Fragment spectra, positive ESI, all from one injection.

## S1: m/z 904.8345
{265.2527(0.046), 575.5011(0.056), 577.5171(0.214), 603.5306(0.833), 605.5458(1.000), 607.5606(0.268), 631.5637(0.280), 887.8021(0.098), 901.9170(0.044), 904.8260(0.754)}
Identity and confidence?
Level 3: TG 54:2 | C57H106O6 | [M+NH4]+. tR 10.9 min.
Assigned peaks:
  265.2527 C18H33O+
  575.5011 C37H67O4+
  577.5171 C37H69O4+
  631.5637 C41H75O4+
  887.8021 C57H107O6+ (loss of NH3)
  904.8260 C57H110NO6+ precursor

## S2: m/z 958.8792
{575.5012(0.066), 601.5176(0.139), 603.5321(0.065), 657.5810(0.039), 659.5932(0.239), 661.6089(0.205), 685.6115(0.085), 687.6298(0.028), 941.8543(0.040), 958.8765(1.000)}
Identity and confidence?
Level 3: TG 58:3 | C61H112O6 | [M+NH4]+. tR 11.2 min.
Assigned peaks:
  575.5012 C37H67O4+
  601.5176 C39H69O4+
  603.5321 C39H71O4+
  657.5810 C43H77O4+
  685.6115 C45H81O4+
  687.6298 C45H83O4+
  941.8543 C61H113O6+ (loss of NH3)
  958.8765 C61H116NO6+ precursor

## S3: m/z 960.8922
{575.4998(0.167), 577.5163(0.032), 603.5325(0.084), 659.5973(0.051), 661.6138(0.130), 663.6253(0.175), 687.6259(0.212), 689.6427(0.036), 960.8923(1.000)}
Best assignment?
[M+NH4]+ of TG 58:2, C61H114O6 (rule-based lipid annotation). tR 11.4 min.
Assigned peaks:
  577.5163 C37H69O4+
  603.5325 C39H71O4+
  659.5973 C43H79O4+
  661.6138 C43H81O4+
  663.6253 C43H83O4+
  687.6259 C45H83O4+
  689.6427 C45H85O4+
  960.8923 C61H118NO6+ precursor

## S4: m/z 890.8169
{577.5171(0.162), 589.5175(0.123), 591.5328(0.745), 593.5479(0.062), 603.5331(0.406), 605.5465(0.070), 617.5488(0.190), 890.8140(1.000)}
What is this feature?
Level 3: TG 53:2 | C56H104O6 | [M+NH4]+. tR 10.8 min.
Assigned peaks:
  577.5171 C37H69O4+
  589.5175 C38H69O4+
  591.5328 C38H71O4+
  593.5479 C38H73O4+
  603.5331 C39H71O4+
  617.5488 C40H73O4+
  890.8140 C56H108NO6+ precursor

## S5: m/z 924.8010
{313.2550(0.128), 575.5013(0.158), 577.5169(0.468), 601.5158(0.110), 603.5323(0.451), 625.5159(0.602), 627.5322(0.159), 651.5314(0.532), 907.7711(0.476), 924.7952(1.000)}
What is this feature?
Level 3: TG 56:6 | C59H102O6 | [M+NH4]+. tR 10.4 min.
Assigned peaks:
  575.5013 C37H67O4+
  577.5169 C37H69O4+
  601.5158 C39H69O4+
  603.5323 C39H71O4+
  625.5159 C41H69O4+
  627.5322 C41H71O4+
  651.5314 C43H71O4+
  907.7711 C59H103O6+ (loss of NH3)
  924.7952 C59H106NO6+ precursor

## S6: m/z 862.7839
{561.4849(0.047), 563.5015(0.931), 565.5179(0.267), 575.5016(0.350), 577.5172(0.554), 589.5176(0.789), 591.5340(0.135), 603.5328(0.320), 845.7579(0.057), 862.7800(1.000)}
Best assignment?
[M+NH4]+ of TG 51:2, C54H100O6 (rule-based lipid annotation). Sum composition; the individual chains are not resolved. tR 10.5 min.
Assigned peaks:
  561.4849 C36H65O4+
  563.5015 C36H67O4+
  565.5179 C36H69O4+
  575.5016 C37H67O4+
  577.5172 C37H69O4+
  589.5176 C38H69O4+
  591.5340 C38H71O4+
  603.5328 C39H71O4+
  845.7579 C54H101O6+ (loss of NH3)
  862.7800 C54H104NO6+ precursor

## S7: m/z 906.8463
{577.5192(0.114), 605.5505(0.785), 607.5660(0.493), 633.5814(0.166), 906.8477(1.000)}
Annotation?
Lipid: TG 54:1 (C57H108O6, [M+NH4]+). tR 11.1 min.
Assigned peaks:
  577.5192 C37H69O4+
  605.5505 C39H73O4+
  607.5660 C39H75O4+
  633.5814 C41H77O4+
  906.8477 C57H112NO6+ precursor

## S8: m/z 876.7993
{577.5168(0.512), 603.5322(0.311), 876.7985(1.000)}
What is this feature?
Level 3: TG 52:2 | C55H102O6 | [M+NH4]+. Sum composition; the individual chains are not resolved. tR 11.3 min.
Assigned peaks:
  577.5168 C37H69O4+
  603.5322 C39H71O4+
  876.7985 C55H106NO6+ precursor

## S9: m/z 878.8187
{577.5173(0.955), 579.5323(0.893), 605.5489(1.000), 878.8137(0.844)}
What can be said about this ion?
triacylglycerol; TG 52:1; C55H104O6; [M+NH4]+. tR 10.9 min.
Assigned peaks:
  577.5173 C37H69O4+
  579.5323 C37H71O4+
  605.5489 C39H73O4+
  878.8137 C55H108NO6+ precursor

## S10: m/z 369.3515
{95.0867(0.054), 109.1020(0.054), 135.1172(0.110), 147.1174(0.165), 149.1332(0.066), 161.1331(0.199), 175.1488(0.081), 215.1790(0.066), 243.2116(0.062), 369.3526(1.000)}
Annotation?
Ion formula C27H45+; adduct and structure open. Likely class: Steroids and steroid derivatives. (p = 1.00). tR 11.0 min.
Assigned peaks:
  109.1020 C8H13+
  135.1172 C10H15+
  147.1174 C11H15+
  149.1332 C11H17+
  161.1331 C12H17+
  175.1488 C13H19+ (loss of C14H26)
  215.1790 C16H23+ (loss of C11H22)
  243.2116 C18H27+ (loss of C9H18)
  369.3526 C27H45+ precursor

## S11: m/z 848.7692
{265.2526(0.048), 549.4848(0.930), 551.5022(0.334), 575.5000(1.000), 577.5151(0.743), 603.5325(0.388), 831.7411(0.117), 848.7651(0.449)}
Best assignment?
[M+NH4]+ of TG 50:2, C53H98O6 (rule-based lipid annotation). tR 10.4 min.
Assigned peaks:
  265.2526 C18H33O+
  549.4848 C35H65O4+
  551.5022 C35H67O4+
  603.5325 C39H71O4+
  831.7411 C53H99O6+ (loss of NH3)
  848.7651 C53H102NO6+ precursor

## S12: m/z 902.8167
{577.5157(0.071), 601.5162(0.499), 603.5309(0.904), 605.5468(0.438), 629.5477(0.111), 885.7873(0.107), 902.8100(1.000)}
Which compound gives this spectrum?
triacylglycerol; TG 54:3; C57H104O6; [M+NH4]+. tR 10.7 min.
Assigned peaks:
  601.5162 C39H69O4+
  629.5477 C41H73O4+
  885.7873 C57H105O6+ (loss of NH3)
  902.8100 C57H108NO6+ precursor

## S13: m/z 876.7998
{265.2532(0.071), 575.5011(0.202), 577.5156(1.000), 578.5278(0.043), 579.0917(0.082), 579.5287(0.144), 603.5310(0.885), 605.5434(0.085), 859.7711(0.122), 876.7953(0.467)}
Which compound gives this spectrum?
[M+NH4]+ of TG 52:2, C55H102O6 (rule-based lipid annotation). tR 10.6 min.
Assigned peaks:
  265.2532 C18H33O+
  575.5011 C37H67O4+
  859.7711 C55H103O6+ (loss of NH3)
  876.7953 C55H106NO6+ precursor

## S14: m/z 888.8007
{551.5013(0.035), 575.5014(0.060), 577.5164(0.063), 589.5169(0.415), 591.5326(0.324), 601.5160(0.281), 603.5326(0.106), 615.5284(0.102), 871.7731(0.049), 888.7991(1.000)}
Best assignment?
[M+NH4]+ of TG 53:3, C56H102O6 (rule-based lipid annotation). tR 10.6 min.
Assigned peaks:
  551.5013 C35H67O4+
  575.5014 C37H67O4+
  577.5164 C37H69O4+
  589.5169 C38H69O4+
  591.5326 C38H71O4+
  601.5160 C39H69O4+
  603.5326 C39H71O4+
  871.7731 C56H103O6+ (loss of NH3)
  888.7991 C56H106NO6+ precursor

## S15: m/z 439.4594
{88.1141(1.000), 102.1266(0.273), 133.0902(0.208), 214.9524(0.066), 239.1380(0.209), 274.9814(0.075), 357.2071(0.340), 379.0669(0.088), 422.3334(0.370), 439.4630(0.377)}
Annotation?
No annotation. tR 11.3 min.

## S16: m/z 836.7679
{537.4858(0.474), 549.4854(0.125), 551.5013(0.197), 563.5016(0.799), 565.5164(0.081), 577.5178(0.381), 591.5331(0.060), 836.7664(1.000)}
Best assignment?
Level 3: TG 49:1 | C52H98O6 | [M+NH4]+. Sum composition; the individual chains are not resolved. tR 10.5 min.
Assigned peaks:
  537.4858 C34H65O4+
  549.4854 C35H65O4+
  551.5013 C35H67O4+
  563.5016 C36H67O4+
  565.5164 C36H69O4+
  577.5178 C37H69O4+
  591.5331 C38H71O4+
  836.7664 C52H102NO6+ precursor

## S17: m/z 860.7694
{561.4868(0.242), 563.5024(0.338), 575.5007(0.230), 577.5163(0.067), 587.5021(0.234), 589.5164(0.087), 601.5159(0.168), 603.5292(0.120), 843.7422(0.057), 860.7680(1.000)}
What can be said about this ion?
[M+NH4]+ of TG 51:3, C54H98O6 (rule-based lipid annotation). tR 10.4 min.
Assigned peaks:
  561.4868 C36H65O4+
  563.5024 C36H67O4+
  575.5007 C37H67O4+
  577.5163 C37H69O4+
  587.5021 C38H67O4+
  589.5164 C38H69O4+
  601.5159 C39H69O4+
  843.7422 C54H99O6+ (loss of NH3)
  860.7680 C54H102NO6+ precursor

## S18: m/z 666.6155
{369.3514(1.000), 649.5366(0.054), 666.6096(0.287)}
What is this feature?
Level 3: CE 18:2 | C45H76O2 | [M+NH4]+. tR 13.9 min.
Assigned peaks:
  369.3514 C27H45+

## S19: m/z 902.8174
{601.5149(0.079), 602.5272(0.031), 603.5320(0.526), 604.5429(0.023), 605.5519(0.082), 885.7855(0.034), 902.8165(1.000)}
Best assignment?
[M+NH4]+ of TG 54:3, C57H104O6 (rule-based lipid annotation). Sum composition; the individual chains are not resolved. tR 12.5 min.
Assigned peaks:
  603.5320 C39H71O4+
  605.5519 C39H73O4+
  885.7855 C57H105O6+ (loss of NH3)
  902.8165 C57H108NO6+ precursor

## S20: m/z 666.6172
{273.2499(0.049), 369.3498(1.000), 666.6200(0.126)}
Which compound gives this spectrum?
cholesteryl ester; CE 18:2; C45H76O2; [M+NH4]+. Double-bond position and branching are not determined. tR 14.5 min.
Assigned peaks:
  369.3498 C27H45+
  666.6200 C45H80NO2+ precursor

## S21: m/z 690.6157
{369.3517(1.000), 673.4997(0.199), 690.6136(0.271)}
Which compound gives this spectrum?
CE 20:4, C47H76O2, [M+NH4]+; cholesteryl ester by its class-specific fragments. tR 12.3 min.
Assigned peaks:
  369.3517 C27H45+
  690.6136 C47H80NO2+ precursor

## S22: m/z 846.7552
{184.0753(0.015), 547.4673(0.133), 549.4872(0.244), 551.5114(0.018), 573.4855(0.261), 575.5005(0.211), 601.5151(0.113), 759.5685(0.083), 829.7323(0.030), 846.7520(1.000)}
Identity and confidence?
[M+NH4]+ of TG 50:3, C53H96O6 (rule-based lipid annotation). tR 12.5 min.
Assigned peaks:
  549.4872 C35H65O4+
  573.4855 C37H65O4+
  575.5005 C37H67O4+
  829.7323 C53H97O6+ (loss of NH3)
  846.7520 C53H100NO6+ precursor

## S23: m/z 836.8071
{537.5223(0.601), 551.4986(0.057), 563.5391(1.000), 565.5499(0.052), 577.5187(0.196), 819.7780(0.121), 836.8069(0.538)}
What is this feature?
Best ion formula, uncertain: C53H106NO5+. tR 11.0 min.
Assigned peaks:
  537.5223 C35H69O3+
  563.5391 C37H71O3+
  819.7780 C53H103O5+ (loss of NH3)
  836.8069 C53H106NO5+ precursor

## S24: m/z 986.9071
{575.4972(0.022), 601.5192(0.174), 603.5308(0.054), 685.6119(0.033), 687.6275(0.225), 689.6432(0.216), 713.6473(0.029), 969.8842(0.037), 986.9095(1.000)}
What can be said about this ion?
Lipid: TG 60:3 (C63H116O6, [M+NH4]+). Sum composition; the individual chains are not resolved. tR 11.4 min.
Assigned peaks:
  601.5192 C39H69O4+
  685.6119 C45H81O4+
  687.6275 C45H83O4+
  689.6432 C45H85O4+
  713.6473 C47H85O4+
  969.8842 C63H117O6+ (loss of NH3)
  986.9095 C63H120NO6+ precursor

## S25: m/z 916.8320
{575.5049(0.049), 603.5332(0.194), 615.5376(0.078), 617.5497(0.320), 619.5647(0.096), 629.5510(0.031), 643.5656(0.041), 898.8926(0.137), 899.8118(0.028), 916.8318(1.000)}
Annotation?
Level 3: TG 55:3 | C58H106O6 | [M+NH4]+. tR 10.9 min.
Assigned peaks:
  575.5049 C37H67O4+
  603.5332 C39H71O4+
  615.5376 C40H71O4+
  617.5497 C40H73O4+
  619.5647 C40H75O4+
  629.5510 C41H73O4+
  643.5656 C42H75O4+
  899.8118 C58H107O6+ (loss of NH3)
  916.8318 C58H110NO6+ precursor

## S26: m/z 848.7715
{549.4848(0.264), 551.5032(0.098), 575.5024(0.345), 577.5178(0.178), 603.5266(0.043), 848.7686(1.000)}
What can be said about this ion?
Level 3: TG 50:2 | C53H98O6 | [M+NH4]+. tR 12.5 min.
Assigned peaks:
  549.4848 C35H65O4+
  551.5032 C35H67O4+
  575.5024 C37H67O4+
  577.5178 C37H69O4+
  848.7686 C53H102NO6+ precursor

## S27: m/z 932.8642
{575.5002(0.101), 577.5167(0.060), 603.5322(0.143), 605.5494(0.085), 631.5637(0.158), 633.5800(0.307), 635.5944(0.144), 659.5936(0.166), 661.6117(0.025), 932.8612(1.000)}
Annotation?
[M+NH4]+ of TG 56:2, C59H110O6 (rule-based lipid annotation). tR 11.2 min.
Assigned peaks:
  575.5002 C37H67O4+
  577.5167 C37H69O4+
  603.5322 C39H71O4+
  605.5494 C39H73O4+
  631.5637 C41H75O4+
  633.5800 C41H77O4+
  635.5944 C41H79O4+
  659.5936 C43H79O4+
  661.6117 C43H81O4+
  932.8612 C59H114NO6+ precursor

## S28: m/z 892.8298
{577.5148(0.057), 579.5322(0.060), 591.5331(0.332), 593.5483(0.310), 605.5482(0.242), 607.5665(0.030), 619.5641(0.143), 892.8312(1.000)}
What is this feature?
Level 3: TG 53:1 | C56H106O6 | [M+NH4]+. Sum composition; the individual chains are not resolved. tR 11.0 min.
Assigned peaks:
  579.5322 C37H71O4+
  591.5331 C38H71O4+
  593.5483 C38H73O4+
  605.5482 C39H73O4+
  607.5665 C39H75O4+
  619.5641 C40H75O4+
  892.8312 C56H110NO6+ precursor

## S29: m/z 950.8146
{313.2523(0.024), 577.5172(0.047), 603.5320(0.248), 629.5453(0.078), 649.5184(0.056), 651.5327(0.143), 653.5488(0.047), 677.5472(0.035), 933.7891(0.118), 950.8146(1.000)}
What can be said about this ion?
Lipid: TG 58:7 (C61H104O6, [M+NH4]+). tR 10.5 min.
Assigned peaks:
  313.2523 C22H33O+
  577.5172 C37H69O4+
  603.5320 C39H71O4+
  649.5184 C43H69O4+
  651.5327 C43H71O4+
  653.5488 C43H73O4+
  677.5472 C45H73O4+
  933.7891 C61H105O6+ (loss of NH3)
  950.8146 C61H108NO6+ precursor

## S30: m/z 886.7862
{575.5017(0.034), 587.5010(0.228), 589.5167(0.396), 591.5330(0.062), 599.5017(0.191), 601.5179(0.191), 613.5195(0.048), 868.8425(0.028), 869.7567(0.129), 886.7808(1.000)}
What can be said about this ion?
triacylglycerol; TG 53:4; C56H100O6; [M+NH4]+. tR 10.4 min.
Assigned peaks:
  575.5017 C37H67O4+
  587.5010 C38H67O4+
  589.5167 C38H69O4+
  591.5330 C38H71O4+
  599.5017 C39H67O4+
  601.5179 C39H69O4+
  613.5195 C40H69O4+
  869.7567 C56H101O6+ (loss of NH3)
  886.7808 C56H104NO6+ precursor

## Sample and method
Species: Homo sapiens
Material: plasma
Time: visit 1
Clinical group: metabolic syndrome
Data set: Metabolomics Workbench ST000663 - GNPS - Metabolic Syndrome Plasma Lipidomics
Keywords: Metabolomics Workbench, ST000663, MS analysis
